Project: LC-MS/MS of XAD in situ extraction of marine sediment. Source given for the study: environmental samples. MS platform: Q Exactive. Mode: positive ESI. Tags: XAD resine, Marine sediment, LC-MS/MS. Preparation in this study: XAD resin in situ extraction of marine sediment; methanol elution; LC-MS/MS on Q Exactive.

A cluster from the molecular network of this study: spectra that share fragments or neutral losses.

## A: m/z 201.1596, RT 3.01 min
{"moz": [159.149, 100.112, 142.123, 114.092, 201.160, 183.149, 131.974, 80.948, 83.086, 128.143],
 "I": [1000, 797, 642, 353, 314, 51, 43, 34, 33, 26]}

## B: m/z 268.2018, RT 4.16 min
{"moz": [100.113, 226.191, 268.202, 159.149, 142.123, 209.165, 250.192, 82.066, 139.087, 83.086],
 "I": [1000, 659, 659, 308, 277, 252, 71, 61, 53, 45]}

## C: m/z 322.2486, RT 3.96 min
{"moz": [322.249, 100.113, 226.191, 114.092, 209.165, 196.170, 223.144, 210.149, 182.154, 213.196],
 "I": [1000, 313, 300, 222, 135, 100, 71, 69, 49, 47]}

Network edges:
A to B: +67.042, +C4H5N
B to C: +54.047, +C4H6

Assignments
A: [M+H]+ of N,n'-diacetyl-1,6-diaminohexane (C10H20N2O2); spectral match. CC(=O)NCCCCCCNC(C)=O. Class: Organic acids and derivatives / Carboxylic acids and derivatives.
B: Likely formula C14H25N3O2 ([M+H]+, ion C14H26N3O2+).
C: Ion formula probably C18H32N3O2+.
